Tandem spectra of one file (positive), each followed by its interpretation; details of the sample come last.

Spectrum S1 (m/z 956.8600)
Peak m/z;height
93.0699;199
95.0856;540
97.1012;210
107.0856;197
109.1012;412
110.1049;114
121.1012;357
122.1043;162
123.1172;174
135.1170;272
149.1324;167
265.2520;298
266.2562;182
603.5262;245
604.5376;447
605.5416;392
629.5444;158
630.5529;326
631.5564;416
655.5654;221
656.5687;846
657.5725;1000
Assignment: Precursor ion composition C61H114NO6+; no structure assigned. Observed at 71.7 min.
Annotated peaks: 93.0699: C7H9+; 95.0856: C7H11+; 97.1012: C7H13+; 107.0856: C8H11+; 109.1012: C8H13+; 121.1012: C9H13+; 123.1172: C9H15+; 135.1170: C10H15+; 149.1324: C11H17+; 265.2520: C18H33O+; 631.5564: C40H73NO4+•; 655.5654: C43H75O4+; 657.5725: C42H75NO4+•

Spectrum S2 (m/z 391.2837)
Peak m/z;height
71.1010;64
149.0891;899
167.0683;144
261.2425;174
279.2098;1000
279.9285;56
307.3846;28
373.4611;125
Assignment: Composition C24H39O4+; not identified further. Confidence 0.92. Observed at 75.2 min.
Annotated peaks: 261.2425: C15H33O3+; 279.2098: C21H27+

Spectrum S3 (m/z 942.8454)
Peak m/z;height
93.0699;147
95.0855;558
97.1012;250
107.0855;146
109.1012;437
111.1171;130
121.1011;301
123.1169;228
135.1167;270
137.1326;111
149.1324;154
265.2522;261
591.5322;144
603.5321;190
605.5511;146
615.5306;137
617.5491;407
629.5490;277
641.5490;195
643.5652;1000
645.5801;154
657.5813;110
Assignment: [M+NH4]+ of TG 57:4, C60H108O6 (rule-based lipid annotation). Observed at 72.0 min.
Annotated peaks: 93.0699: C7H9+; 95.0855: C7H11+; 97.1012: C7H13+; 107.0855: C8H11+; 109.1012: C8H13+; 111.1171: C8H15+; 121.1011: C9H13+; 123.1169: C9H15+; 135.1167: C10H15+; 137.1326: C10H17+; 149.1324: C11H17+; 265.2522: C18H33O+; 591.5322: C38H71O4+; 603.5321: C39H71O4+; 605.5511: C39H73O4+; 617.5491: C40H73O4+; 629.5490: C41H73O4+; 641.5490: C42H73O4+; 643.5652: C42H75O4+; 645.5801: C42H77O4+; 657.5813: C43H77O4+

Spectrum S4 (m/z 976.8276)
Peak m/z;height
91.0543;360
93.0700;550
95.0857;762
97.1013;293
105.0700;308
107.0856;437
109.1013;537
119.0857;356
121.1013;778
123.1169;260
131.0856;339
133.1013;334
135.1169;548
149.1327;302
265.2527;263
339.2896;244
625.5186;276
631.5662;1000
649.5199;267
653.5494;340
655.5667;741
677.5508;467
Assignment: Lipid: TG 60:8 (C63H106O6, [M+NH4]+). Observed at 71.3 min.
Annotated peaks: 91.0543: C7H7+; 93.0700: C7H9+; 95.0857: C7H11+; 97.1013: C7H13+; 105.0700: C8H9+; 107.0856: C8H11+; 109.1013: C8H13+; 119.0857: C9H11+; 121.1013: C9H13+; 123.1169: C9H15+; 131.0856: C10H11+; 133.1013: C10H13+; 135.1169: C10H15+; 149.1327: C11H17+; 265.2527: C18H33O+; 339.2896: C21H39O3+; 625.5186: C41H69O4+; 631.5662: C41H75O4+; 649.5199: C43H69O4+; 653.5494: C43H73O4+; 655.5667: C43H75O4+; 677.5508: C45H73O4+

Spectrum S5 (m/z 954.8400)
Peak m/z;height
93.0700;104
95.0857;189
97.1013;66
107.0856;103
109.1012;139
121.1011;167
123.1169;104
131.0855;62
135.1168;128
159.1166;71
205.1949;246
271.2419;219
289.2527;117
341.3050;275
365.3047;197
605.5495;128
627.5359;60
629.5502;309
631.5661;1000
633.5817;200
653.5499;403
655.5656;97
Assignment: Likely formula C61H108O6 ([M+NH4]+, ion C61H112NO6+). Likely class: Glycerolipids. Confidence 0.96. Observed at 72.2 min.
Annotated peaks: 93.0700: C7H9+; 95.0857: C7H11+; 97.1013: C7H13+; 107.0856: C8H11+; 109.1012: C8H13+; 121.1011: C9H13+; 123.1169: C9H15+; 131.0855: C10H11+; 135.1168: C10H15+; 159.1166: C12H15+; 205.1949: C15H25+; 271.2419: C20H31+; 289.2527: C20H33O+; 341.3050: C21H41O3+; 365.3047: C23H41O3+; 605.5495: C39H73O4+; 627.5359: C41H71O4+; 629.5502: C41H73O4+; 631.5661: C41H75O4+; 633.5817: C41H77O4+; 653.5499: C43H73O4+; 655.5656: C43H75O4+

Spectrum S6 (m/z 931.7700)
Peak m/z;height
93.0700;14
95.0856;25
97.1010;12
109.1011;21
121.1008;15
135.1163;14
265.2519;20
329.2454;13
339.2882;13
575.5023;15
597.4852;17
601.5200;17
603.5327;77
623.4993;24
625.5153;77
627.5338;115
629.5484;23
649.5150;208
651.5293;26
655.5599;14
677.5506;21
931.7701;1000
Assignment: Likely formula C59H104O6 ([M+Na]+, ion C59H104NaO6+). Likely class: Glycerolipids. Confidence 0.92. Observed at 71.2 min.
Annotated peaks: 93.0700: C7H9+; 95.0856: C7H11+; 97.1010: C7H13+; 109.1011: C8H13+; 121.1008: C9H13+; 135.1163: C10H15+; 265.2519: C18H33O+; 623.4993: C39H68NaO4+; 651.5293: C41H72NaO4+; 655.5599: C41H76NaO4+; 931.7701: precursor

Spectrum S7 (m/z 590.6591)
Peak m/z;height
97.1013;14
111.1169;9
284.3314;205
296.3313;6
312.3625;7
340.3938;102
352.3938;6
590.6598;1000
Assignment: Composition C41H84N+; not identified further. Likely class: Organonitrogen compounds. Confidence 0.94. Observed at 76.1 min.
Annotated peaks: 97.1013: C7H13+; 111.1169: C8H15+; 284.3314: C19H42N+; 340.3938: C23H50N+; 590.6598: precursor
Ranked candidates for C41H84N [M]+: [(Z)-docos-13-enyl]-heptadecyl-dimethylazanium, CCCCCCCCC=CCCCCCCCCCCCC[N+](C)(C)CCCCCCCCCCCCCCCCC: 20%; something else: 80%

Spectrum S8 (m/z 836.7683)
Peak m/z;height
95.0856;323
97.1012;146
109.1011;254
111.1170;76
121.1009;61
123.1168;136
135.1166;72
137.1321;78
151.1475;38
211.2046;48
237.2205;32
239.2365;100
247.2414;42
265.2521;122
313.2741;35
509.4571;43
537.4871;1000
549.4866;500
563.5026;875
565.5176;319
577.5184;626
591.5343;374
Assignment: Lipid: TG 49:1 (C52H98O6, [M+NH4]+). Sum composition; the individual chains are not resolved. Observed at 70.9 min.
Annotated peaks: 95.0856: C7H11+; 97.1012: C7H13+; 109.1011: C8H13+; 111.1170: C8H15+; 121.1009: C9H13+; 123.1168: C9H15+; 135.1166: C10H15+; 137.1321: C10H17+; 211.2046: C14H27O+; 239.2365: C16H31O+; 247.2414: C18H31+; 265.2521: C18H33O+; 509.4571: C32H61O4+; 537.4871: C34H65O4+; 549.4866: C35H65O4+; 563.5026: C36H67O4+; 565.5176: C36H69O4+; 577.5184: C37H69O4+; 591.5343: C38H71O4+

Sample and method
Organism: Homo sapiens
Instrument: LTQ Orbitrap Velos
This injection: time: 0 h; treatment: mock infection; method: lipidomics LC-MS/MS positive mode, HSS T3 column, LTQ Orbitrap Velos; material: primary human airway epithelial cells
Dataset: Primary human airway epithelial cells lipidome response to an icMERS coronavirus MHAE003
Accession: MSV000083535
